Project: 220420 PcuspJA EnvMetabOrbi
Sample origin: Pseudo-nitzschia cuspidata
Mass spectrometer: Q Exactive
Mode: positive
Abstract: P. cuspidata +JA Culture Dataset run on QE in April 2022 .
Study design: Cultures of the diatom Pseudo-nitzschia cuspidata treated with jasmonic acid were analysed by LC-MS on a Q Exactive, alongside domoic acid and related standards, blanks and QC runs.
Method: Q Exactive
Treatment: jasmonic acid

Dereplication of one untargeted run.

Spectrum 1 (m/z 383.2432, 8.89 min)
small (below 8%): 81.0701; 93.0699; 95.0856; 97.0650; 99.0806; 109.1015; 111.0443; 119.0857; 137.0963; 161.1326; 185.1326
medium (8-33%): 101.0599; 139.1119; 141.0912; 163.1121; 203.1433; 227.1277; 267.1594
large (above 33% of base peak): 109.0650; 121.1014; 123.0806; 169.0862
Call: The ion is C21H35O6+.
Peak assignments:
  81.0701 C6H9+
  93.0699 C7H9+
  95.0856 C7H11+
  97.0650 C6H9O+
  99.0806 C6H11O+
  101.0599 C5H9O2+
  109.0650 C7H9O+
  109.1015 C8H13+
  111.0443 C6H7O2+
  119.0857 C9H11+
  137.0963 C9H13O+
  139.1119 C9H15O+
  141.0912 C8H13O2+
  161.1326 C12H17+
  163.1121 C11H15O+
  169.0862 C9H13O3+
  185.1326 C14H17+
  203.1433 C14H19O+
  227.1277 C12H19O4+
  267.1594 C15H23O4+

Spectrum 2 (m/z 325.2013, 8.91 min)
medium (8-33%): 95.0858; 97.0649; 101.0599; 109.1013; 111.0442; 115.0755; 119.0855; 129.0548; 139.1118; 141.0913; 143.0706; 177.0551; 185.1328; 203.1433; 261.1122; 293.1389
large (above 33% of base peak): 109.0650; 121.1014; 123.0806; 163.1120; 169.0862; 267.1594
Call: The ion is C18H29O5+.
Peak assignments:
  95.0858 C7H11+
  97.0649 C6H9O+
  101.0599 C5H9O2+
  109.0650 C7H9O+
  109.1013 C8H13+
  111.0442 C6H7O2+
  115.0755 C6H11O2+
  119.0855 C9H11+
  129.0548 C6H9O3+
  139.1118 C9H15O+
  141.0913 C8H13O2+
  143.0706 C7H11O3+
  163.1120 C11H15O+
  169.0862 C9H13O3+
  177.0551 C10H9O3+
  203.1433 C14H19O+
  267.1594 C15H23O4+ (loss of C3H6O)

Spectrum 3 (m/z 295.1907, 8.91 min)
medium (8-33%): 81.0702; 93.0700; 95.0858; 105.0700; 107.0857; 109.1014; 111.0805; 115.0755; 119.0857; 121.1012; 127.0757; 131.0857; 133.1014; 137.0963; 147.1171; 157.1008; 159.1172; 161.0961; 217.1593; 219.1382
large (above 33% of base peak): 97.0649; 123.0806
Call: The ion is C17H27O4+.
Peak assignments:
  81.0702 C6H9+
  93.0700 C7H9+
  95.0858 C7H11+
  97.0649 C6H9O+
  105.0700 C8H9+
  107.0857 C8H11+
  109.1014 C8H13+
  111.0805 C7H11O+
  115.0755 C6H11O2+
  119.0857 C9H11+
  127.0757 C7H11O2+
  131.0857 C10H11+
  137.0963 C9H13O+
  147.1171 C11H15+
  157.1008 C12H13+
  159.1172 C12H15+
  161.0961 C11H13O+
  217.1593 C15H21O+ (loss of C2H6O3)
  219.1382 C14H19O2+ (loss of C3H8O2)

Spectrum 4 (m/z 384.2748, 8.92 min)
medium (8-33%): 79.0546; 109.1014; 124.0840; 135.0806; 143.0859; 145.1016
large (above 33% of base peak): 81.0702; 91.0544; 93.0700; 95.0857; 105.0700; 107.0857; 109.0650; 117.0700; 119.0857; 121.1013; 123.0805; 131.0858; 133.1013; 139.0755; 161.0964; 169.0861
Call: The ion is C21H38NO5+.
Peak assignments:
  79.0546 C6H7+
  81.0702 C6H9+
  91.0544 C7H7+
  93.0700 C7H9+
  95.0857 C7H11+
  105.0700 C8H9+
  107.0857 C8H11+
  109.0650 C7H9O+
  109.1014 C8H13+
  117.0700 C9H9+
  119.0857 C9H11+
  131.0858 C10H11+
  135.0806 C9H11O+
  139.0755 C8H11O2+
  143.0859 C11H11+
  145.1016 C11H13+
  161.0964 C11H13O+
  169.0861 C9H13O3+

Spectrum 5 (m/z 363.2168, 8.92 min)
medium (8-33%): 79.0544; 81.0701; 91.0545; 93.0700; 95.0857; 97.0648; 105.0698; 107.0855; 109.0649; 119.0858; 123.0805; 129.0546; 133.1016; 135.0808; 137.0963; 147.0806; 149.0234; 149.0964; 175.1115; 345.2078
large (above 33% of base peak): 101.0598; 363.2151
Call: C21H31O5+; most likely C21H30O5 as [M+H]+. No structure assigned.
Candidates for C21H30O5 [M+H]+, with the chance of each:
  O=C(O)CCCC(O)C(O)C=CC=CC#CC=CC(O)C1CCCCC1 (0.04)
  Hydrocortisone, CC12CCC(=O)C=C1CCC1C2C(O)CC2(C)C1CCC2(O)C(=O)CO (0.04)
  something else (0.92)
Peak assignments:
  79.0544 C6H7+
  81.0701 C6H9+
  91.0545 C7H7+
  93.0700 C7H9+
  95.0857 C7H11+
  97.0648 C6H9O+
  101.0598 C5H9O2+
  105.0698 C8H9+
  107.0855 C8H11+
  109.0649 C7H9O+
  119.0858 C9H11+
  129.0546 C6H9O3+
  135.0808 C9H11O+
  137.0963 C9H13O+
  147.0806 C10H11O+
  149.0234 C8H5O3+
  149.0964 C10H13O+
  175.1115 C12H15O+
  363.2151 precursor
